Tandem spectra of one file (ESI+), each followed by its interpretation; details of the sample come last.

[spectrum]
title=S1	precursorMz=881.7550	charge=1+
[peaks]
881.7548,999 (precursor)
599.4979,107 (C37H68NaO4+)
577.5153,66
625.5178,50 (C39H70NaO4+)
97.9741,40
581.5326,39
580.5301,37
603.5323,25
97.9670,25
578.5142,19
74.0963,16
174.2193,14
134.0465,14
174.9409,13
148.1856,12
-> Best ion formula, uncertain: C55H102NaO6+.

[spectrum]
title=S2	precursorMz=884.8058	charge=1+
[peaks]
537.5247,999
71.0857,793 (C5H11+)
611.5371,465 (C41H71O3+)
85.1013,419 (C6H13+)
778.1467,207
162.9326,206
296.6753,178
279.8638,173
-> Composition C57H106NO5+; not identified further.

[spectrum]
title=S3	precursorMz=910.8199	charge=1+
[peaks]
563.5376,999 (C37H71O3+)
71.0854,466 (C5H11+)
611.5381,322 (C41H71O3+)
85.1010,294 (C6H13+)
622.7806,260
165.1278,241 (C11H17O+)
136.0877,201 (C9H12O+•)
70.8780,187
-> Best ion formula, uncertain: C59H108NO5+.

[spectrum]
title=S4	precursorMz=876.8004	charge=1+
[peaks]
577.5173,999 (C37H69O4+)
603.5331,473 (C39H71O4+)
265.2516,66 (C18H33O+)
575.5016,66 (C37H67O4+)
95.0852,50 (C7H11+)
605.5489,49 (C39H73O4+)
551.5026,41 (C35H67O4+)
83.0854,32
313.2733,31
239.2359,30
81.0697,30
109.1009,28
97.1008,27
579.5317,26
339.2890,26
247.2405,25
121.1009,22
67.0597,20
-> Lipid: TG 52:2 (C55H102O6, [M+NH4]+).

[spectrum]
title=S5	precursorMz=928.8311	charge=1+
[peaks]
629.5487,999 (C41H73O4+)
603.5334,506 (C39H71O4+)
627.5330,459 (C41H71O4+)
605.5494,404 (C39H73O4+)
577.5157,286 (C37H69O4+)
655.5650,274 (C43H75O4+)
339.2889,172 (C21H39O3+)
289.2522,146 (C20H33O+)
81.0697,127 (C6H9+)
95.0852,121 (C7H11+)
109.1009,118 (C8H13+)
265.2517,110 (C18H33O+)
97.1011,96 (C7H13+)
83.0853,89 (C6H11+)
601.5162,76 (C39H69O4+)
271.2404,73 (C20H31+)
341.3044,65 (C21H41O3+)
69.0696,62 (C5H9+)
-> Level 3: TG 56:4 | C59H106O6 | [M+NH4]+.

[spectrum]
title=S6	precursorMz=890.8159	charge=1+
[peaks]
591.5330,999 (C38H71O4+)
577.5172,451 (C37H69O4+)
617.5483,412 (C40H73O4+)
603.5331,267 (C39H71O4+)
605.5483,126 (C39H73O4+)
589.5168,110 (C38H69O4+)
563.5014,80 (C36H67O4+)
265.2520,68 (C18H33O+)
95.0852,54 (C7H11+)
81.0696,46 (C6H9+)
83.0853,46 (C6H11+)
109.1010,39
97.1010,38
279.2671,30
135.1163,30
69.0698,29
67.0543,21
121.1007,21
-> [M+NH4]+ of TG 53:2, C56H104O6 (rule-based lipid annotation). Only the total of carbons and double bonds is known.

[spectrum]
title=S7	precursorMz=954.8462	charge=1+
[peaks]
655.5615,999 (C43H75O4+)
653.5449,859
605.5464,624 (C39H73O4+)
901.6327,290
603.5321,254 (C39H71O4+)
757.3690,251
552.9788,227
341.3079,218 (C24H39N+•)
166.9885,200
-> Composition C61H112NO6+; not identified further.

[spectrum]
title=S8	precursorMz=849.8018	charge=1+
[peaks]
59.0605,999 (C2H7N2+)
372.6611,180
677.2342,173
253.7857,161
459.0639,158
142.8980,158
161.8777,138
-> Composition C53H105N2O5+; not identified further. This ion alone may not settle the call.

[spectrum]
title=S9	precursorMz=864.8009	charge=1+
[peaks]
591.5330,999 (C38H71O4+)
565.5173,797 (C36H69O4+)
577.5172,702 (C37H69O4+)
563.5016,294 (C36H67O4+)
551.5015,177 (C35H67O4+)
579.5334,167 (C37H71O4+)
605.5483,90 (C39H73O4+)
95.0853,77 (C7H11+)
109.1008,63 (C8H13+)
239.2359,60 (C16H31O+)
71.0854,54 (C5H11+)
265.2520,52 (C18H33O+)
81.0698,50 (C6H9+)
97.1009,49 (C7H13+)
83.0853,46 (C6H11+)
85.1010,40 (C6H13+)
123.1166,30
111.1166,28
-> Level 3: TG 51:1 | C54H102O6 | [M+NH4]+.

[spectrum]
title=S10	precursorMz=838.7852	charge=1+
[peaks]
565.5170,999 (C36H69O4+)
551.5026,498 (C35H67O4+)
537.4859,208 (C34H65O4+)
579.5334,130 (C37H71O4+)
95.0851,71 (C7H11+)
239.2366,47 (C16H31O+)
71.0853,38
109.1009,38
83.0853,35
85.1009,34
81.0697,32
593.5438,31
123.1159,28
97.1009,26
137.1321,23
253.2522,19
241.9716,15
565.5900,15
-> triacylglycerol; TG 49:0; C52H100O6; [M+NH4]+.

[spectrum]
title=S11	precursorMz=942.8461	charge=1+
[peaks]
643.5620,999 (C42H75O4+)
603.5318,510 (C39H71O4+)
387.9432,329
84.9695,276
477.5033,268 (C33H65O+)
113.9778,266
-> [M+NH4]+ of TG 57:4, C60H108O6 (rule-based lipid annotation).

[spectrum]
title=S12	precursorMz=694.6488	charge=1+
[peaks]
369.3497,999 (C27H45+)
161.1314,132 (C12H17+)
135.1163,82 (C10H15+)
644.9213,75
643.0432,73
147.1162,71 (C11H15+)
252.9339,69
142.0732,69
466.4774,68
203.1780,67 (C15H23+)
524.0917,64
358.7913,63
233.9949,63
651.0855,62
95.9977,60
651.4468,59
82.8844,58
94.0885,57
-> Lipid: CE 20:2 (C47H80O2, [M+NH4]+).

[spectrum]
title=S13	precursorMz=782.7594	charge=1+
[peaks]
509.4922,999 (C33H65O3+)
537.5220,868 (C35H69O3+)
85.1011,515 (C6H13+)
753.1094,471
213.1507,413
651.6198,412
205.9224,390
582.9671,385
65.0026,291 (C4HO+)
-> C49H100NO5+; most likely C49H96O5 as [M+NH4]+. No structure assigned.

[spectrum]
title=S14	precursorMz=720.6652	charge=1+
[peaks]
369.3510,999 (C27H45+)
161.1321,161 (C12H17+)
694.6149,147
709.2482,122
426.8282,121
185.2210,109
203.1808,107
83.0680,103
157.1869,102
60.0432,101
-> Composition C49H86NO2+; not identified further.

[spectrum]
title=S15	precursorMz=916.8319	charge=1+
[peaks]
617.5470,999 (C40H73O4+)
605.5457,536
603.5323,494 (C39H71O4+)
615.5283,454
591.5309,430 (C38H71O4+)
631.5672,221
95.0851,220 (C7H11+)
629.5428,186
589.5124,171
643.5620,156 (C42H75O4+)
524.7978,151
467.6749,135
300.7712,132
109.1006,128 (C8H13+)
95.9221,105
67.9845,97
-> triacylglycerol; TG 55:3; C58H106O6; [M+NH4]+.

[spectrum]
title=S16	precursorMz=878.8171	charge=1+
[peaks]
605.5489,999 (C39H73O4+)
577.5175,670 (C37H69O4+)
579.5328,611 (C37H71O4+)
551.5024,291 (C35H67O4+)
591.5328,119 (C38H71O4+)
95.0852,72 (C7H11+)
239.2356,71 (C16H31O+)
83.0852,47 (C6H11+)
71.0855,45 (C5H11+)
81.0696,45 (C6H9+)
109.1009,43 (C8H13+)
265.2525,43 (C18H33O+)
97.1011,41 (C7H13+)
565.5162,33
123.1169,26
111.1168,25
563.5023,22
293.2847,22
-> triacylglycerol; TG 52:1; C55H104O6; [M+NH4]+.

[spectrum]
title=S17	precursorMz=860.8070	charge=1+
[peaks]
587.5375,999 (C39H71O3+)
537.5234,500 (C35H69O3+)
563.5341,281
85.1011,229 (C6H13+)
403.9711,211
217.8769,210
136.8438,209
71.0857,193 (C5H11+)
97.1012,192 (C7H13+)
-> C55H106NO5+; most likely C55H102O5 as [M+NH4]+. No structure assigned.

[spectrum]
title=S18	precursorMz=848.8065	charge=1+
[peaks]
575.5397,999 (C38H71O3+)
549.5278,693
563.5323,524
71.0855,438 (C5H11+)
111.1163,347 (C8H15+)
97.1010,334 (C7H13+)
83.0852,323 (C6H11+)
589.5542,312 (C39H73O3+)
69.0698,269 (C5H9+)
85.1008,258 (C6H13+)
577.5416,184
605.7558,174
202.2172,158
263.1584,154
347.7554,133
-> Best ion formula, uncertain: C54H106NO5+.

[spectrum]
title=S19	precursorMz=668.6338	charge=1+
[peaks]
369.3503,999 (C27H45+)
147.1166,94 (C11H15+)
161.1320,82 (C12H17+)
243.2101,71 (C18H27+)
215.1796,47 (C16H23+)
175.1476,44 (C13H19+)
633.7115,40
135.1167,37
217.1955,36
57.0700,31
73.9418,28
62.0482,28
-> Fragments are those of a cholesteryl ester. Mass fits CE 18:1, C45H78O2, as [M+NH4]+.

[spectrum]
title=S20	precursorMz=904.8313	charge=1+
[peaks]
605.5485,999 (C39H73O4+)
603.5331,451 (C39H71O4+)
577.5169,223 (C37H69O4+)
631.5642,179 (C41H75O4+)
265.2516,78 (C18H33O+)
95.0853,49 (C7H11+)
97.1008,34
83.0852,31
81.0697,30
109.1009,30
135.1163,24
121.1006,21
69.0698,21
123.1166,20
267.2665,19
247.2409,18
67.0597,17
71.0855,17
-> [M+NH4]+ of TG 54:2, C57H106O6 (rule-based lipid annotation).

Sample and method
Sample origin: Homo sapiens
Mass spectrometer: Thermo Q Exactive Orbitrap
Extract: butanol-methanol 1:1
Material: prostate cancer cells
Strain: CWR22res
Genotype: THEM6 overexpression
This injection: condition: CWR22res_T6_OE; chromatography: Reversed phase; Acquity CSH C18 (100 x 2.1mm, 1.7um)
Study: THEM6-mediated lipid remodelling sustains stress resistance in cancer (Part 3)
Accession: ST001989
